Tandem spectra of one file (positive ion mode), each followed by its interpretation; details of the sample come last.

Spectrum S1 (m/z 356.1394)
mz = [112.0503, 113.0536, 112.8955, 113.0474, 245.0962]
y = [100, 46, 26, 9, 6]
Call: No confident match or formula. Observed at 1.7 min.

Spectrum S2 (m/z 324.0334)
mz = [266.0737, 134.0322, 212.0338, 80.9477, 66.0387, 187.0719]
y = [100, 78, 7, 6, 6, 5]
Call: Unknown. Observed at 1.8 min.

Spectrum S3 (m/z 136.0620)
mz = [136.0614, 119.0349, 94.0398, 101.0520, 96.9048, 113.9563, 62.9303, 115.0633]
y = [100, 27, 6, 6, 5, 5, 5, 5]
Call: Ion formula C5H6N5+; adduct and structure open. Class: Imidazopyrimidines. Observed at 2.2 min.
Peak formulas, by exact mass: 94.0398: C4H4N3+ loss of CH2N2; 119.0349: C5H3N4+ loss of NH3; 136.0614: precursor

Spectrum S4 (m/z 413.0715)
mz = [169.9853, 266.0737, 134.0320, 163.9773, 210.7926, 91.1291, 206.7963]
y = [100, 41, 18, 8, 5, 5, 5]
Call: Unknown. Observed at 1.9 min.

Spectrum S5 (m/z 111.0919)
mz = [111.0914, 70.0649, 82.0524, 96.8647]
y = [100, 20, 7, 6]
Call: Ion formula C6H11N2+; adduct and structure open. Observed at 0.8 min.
Peak formulas, by exact mass: 70.0649: C4H8N+ loss of C2H3N; 111.0914: precursor

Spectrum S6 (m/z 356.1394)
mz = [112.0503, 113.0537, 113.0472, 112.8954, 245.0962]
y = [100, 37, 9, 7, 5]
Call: Unknown. Observed at 1.9 min.

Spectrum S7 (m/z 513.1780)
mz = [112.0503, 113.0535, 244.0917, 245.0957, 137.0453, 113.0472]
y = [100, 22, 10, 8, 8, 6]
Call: No annotation. Observed at 1.6 min.

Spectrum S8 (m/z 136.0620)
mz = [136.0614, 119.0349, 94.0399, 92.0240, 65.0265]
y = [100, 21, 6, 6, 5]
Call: Ion formula C5H6N5+; adduct and structure open. Observed at 1.1 min.
Peak formulas, by exact mass: 92.0240: C4H2N3+ loss of CH4N2; 94.0399: C4H4N3+ loss of CH2N2; 119.0349: C5H3N4+ loss of NH3; 136.0614: precursor

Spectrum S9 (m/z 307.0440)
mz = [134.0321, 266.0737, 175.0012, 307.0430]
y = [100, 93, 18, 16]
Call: No confident match or formula. Observed at 1.7 min.

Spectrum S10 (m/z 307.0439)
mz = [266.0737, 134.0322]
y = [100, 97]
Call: Unknown. Observed at 1.8 min.

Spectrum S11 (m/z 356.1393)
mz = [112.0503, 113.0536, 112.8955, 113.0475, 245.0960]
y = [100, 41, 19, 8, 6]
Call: No annotation. Observed at 1.6 min.

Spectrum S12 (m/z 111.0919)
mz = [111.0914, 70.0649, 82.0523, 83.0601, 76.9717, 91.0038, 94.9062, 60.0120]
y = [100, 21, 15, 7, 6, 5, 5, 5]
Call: Ion formula C6H11N2+; adduct and structure open. Observed at 1.0 min.
Peak formulas, by exact mass: 70.0649: C4H8N+ loss of C2H3N; 83.0601: C4H7N2+ loss of C2H4; 111.0914: precursor

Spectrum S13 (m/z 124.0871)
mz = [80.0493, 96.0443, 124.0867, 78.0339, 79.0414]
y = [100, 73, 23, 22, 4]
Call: C6H10N3+; most likely C6H9N3 as [M+H]+. No structure assigned. Observed at 0.8 min.
Peak formulas, by exact mass: 78.0339: C5H4N+ loss of CH6N2; 80.0493: C5H6N+ loss of CH4N2; 124.0867: precursor
Ranked candidates for C6H9N3 [M+H]+: benzene-1,3,5-triamine, Nc1cc(N)cc(N)c1: 0.12; 2,5-dimethylpyrimidin-4-amine, Cc1ncc(C)c(N)n1: 0.05; 2-amino-4,6-dimethylpyrimidine, Cc1cc(C)nc(N)n1: 0.04; something else: 0.79

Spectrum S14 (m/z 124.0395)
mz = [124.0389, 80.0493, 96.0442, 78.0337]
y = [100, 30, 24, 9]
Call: Ion formula C6H6NO2+; adduct and structure open. Class: Pyridines and derivatives. Observed at 0.9 min.
Peak formulas, by exact mass: 78.0337: C5H4N+ loss of CH2O2; 80.0493: C5H6N+ loss of CO2; 96.0442: C5H6NO+ loss of CO; 124.0389: precursor

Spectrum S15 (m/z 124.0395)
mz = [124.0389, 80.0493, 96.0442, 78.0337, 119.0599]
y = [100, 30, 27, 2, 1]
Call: Ion formula C6H6NO2+; adduct and structure open. Class: Pyridines and derivatives. Observed at 1.1 min.
Peak formulas, by exact mass: 78.0337: C5H4N+ loss of CH2O2; 80.0493: C5H6N+ loss of CO2; 96.0442: C5H6NO+ loss of CO; 124.0389: precursor

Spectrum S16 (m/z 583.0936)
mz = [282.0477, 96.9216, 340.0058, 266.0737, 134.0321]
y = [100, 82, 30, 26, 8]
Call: No confident match or formula. Observed at 1.8 min.

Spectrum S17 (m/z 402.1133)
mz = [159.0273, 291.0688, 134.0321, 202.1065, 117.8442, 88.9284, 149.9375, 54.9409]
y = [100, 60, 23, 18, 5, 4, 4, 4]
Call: Not annotated. Observed at 1.5 min.

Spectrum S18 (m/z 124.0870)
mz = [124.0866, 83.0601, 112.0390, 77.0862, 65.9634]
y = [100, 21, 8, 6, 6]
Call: Ion formula C6H10N3+; adduct and structure open. Observed at 0.8 min.
Peak formulas, by exact mass: 83.0601: C4H7N2+ loss of C2H3N; 124.0866: precursor

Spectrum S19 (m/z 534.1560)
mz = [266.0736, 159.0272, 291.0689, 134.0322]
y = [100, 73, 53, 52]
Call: Unknown. Observed at 1.7 min.

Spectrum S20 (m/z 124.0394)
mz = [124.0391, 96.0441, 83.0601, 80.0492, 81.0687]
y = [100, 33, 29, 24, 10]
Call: C6H6NO2+; most likely C6H5NO2 as [M+H]+. No structure assigned. Class: Pyridines and derivatives. Observed at 2.5 min.
Peak formulas, by exact mass: 80.0492: C5H6N+ loss of CO2; 96.0441: C5H6NO+ loss of CO; 124.0391: precursor
Ranked candidates for C6H5NO2 [M+H]+: nicotinic acid, O=C(O)c1cccnc1: 0.49; Isonicotinic acid, O=C(O)c1ccncc1: 0.20; something else: 0.31

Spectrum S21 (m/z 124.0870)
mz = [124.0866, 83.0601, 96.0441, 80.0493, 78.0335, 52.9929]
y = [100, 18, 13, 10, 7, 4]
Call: Ion formula C6H10N3+; adduct and structure open. Observed at 2.7 min.
Peak formulas, by exact mass: 78.0335: C5H4N+ loss of CH6N2; 80.0493: C5H6N+ loss of CH4N2; 83.0601: C4H7N2+ loss of C2H3N; 124.0866: precursor

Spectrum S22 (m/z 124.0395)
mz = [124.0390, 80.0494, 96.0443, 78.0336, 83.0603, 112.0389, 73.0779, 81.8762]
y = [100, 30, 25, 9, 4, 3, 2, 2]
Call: Ion formula C6H6NO2+; adduct and structure open. Class: Pyridines and derivatives. Observed at 1.1 min.
Peak formulas, by exact mass: 78.0336: C5H4N+ loss of CH2O2; 80.0494: C5H6N+ loss of CO2; 96.0443: C5H6NO+ loss of CO; 124.0390: precursor

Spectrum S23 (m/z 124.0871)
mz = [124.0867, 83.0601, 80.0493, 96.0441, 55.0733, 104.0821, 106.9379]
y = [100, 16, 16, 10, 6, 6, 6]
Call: Ion formula C6H10N3+; adduct and structure open. Observed at 2.3 min.
Peak formulas, by exact mass: 80.0493: C5H6N+ loss of CH4N2; 83.0601: C4H7N2+ loss of C2H3N; 124.0867: precursor

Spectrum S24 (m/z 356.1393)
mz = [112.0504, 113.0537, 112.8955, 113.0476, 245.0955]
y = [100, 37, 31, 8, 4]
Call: No confident match or formula. Observed at 1.8 min.

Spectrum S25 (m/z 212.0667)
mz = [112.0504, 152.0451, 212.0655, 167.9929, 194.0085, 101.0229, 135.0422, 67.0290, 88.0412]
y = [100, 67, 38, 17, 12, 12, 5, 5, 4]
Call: C8H10N3O4+; most likely C8H9N3O4 as [M+H]+. No structure assigned. Observed at 1.7 min.
Peak formulas, by exact mass: 67.0290: C3H3N2+ loss of C5H7NO4; 101.0229: C4H5O3+ loss of C4H5N3O; 112.0504: C4H6N3O+ loss of C4H4O3; 152.0451: C6H6N3O2+ loss of C2H4O2; 212.0655: precursor
Ranked candidates for C8H9N3O4 [M+H]+: Nc1ccn(C2=COC(CO)O2)c(=O)n1: 0.06; CC(=O)OCC(=O)Nc1ccnc(=O)[nH]1 (in silico): 0.04; something else: 0.90

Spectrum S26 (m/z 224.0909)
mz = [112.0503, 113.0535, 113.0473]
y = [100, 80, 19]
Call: No confident match or formula. Observed at 1.5 min.

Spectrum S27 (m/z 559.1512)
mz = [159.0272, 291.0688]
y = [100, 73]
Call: No annotation. Observed at 1.3 min.

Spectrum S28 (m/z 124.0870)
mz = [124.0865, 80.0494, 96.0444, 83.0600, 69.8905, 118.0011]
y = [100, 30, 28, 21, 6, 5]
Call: Ion formula C6H10N3+; adduct and structure open. Observed at 1.5 min.
Peak formulas, by exact mass: 80.0494: C5H6N+ loss of CH4N2; 83.0600: C4H7N2+ loss of C2H3N; 124.0865: precursor

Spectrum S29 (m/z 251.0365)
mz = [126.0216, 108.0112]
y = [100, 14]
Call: Ion formula C4H15N2O6S2+; adduct and structure open. Observed at 2.0 min.
Peak formulas, by exact mass: 108.0112: C2H6NO2S+ loss of C2H9NO4S; 126.0216: C2H8NO3S+ loss of C2H7NO3S

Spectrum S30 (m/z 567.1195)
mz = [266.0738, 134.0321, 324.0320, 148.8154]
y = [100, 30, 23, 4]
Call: Not annotated. Observed at 1.9 min.

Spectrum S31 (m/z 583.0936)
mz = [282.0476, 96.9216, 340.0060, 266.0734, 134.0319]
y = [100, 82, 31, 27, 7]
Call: No confident match or formula. Observed at 1.7 min.

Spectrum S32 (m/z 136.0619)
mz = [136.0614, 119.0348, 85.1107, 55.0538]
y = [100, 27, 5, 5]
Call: Ion formula C5H6N5+; adduct and structure open. Observed at 0.8 min.
Peak formulas, by exact mass: 119.0348: C5H3N4+ loss of NH3; 136.0614: precursor

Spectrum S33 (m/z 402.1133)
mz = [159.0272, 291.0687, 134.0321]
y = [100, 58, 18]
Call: Unassigned. Observed at 1.2 min.

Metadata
Acquired on: Thermo Fusion
Run type: standard
Material: metabolite standards
Method: positive ion mode
Project: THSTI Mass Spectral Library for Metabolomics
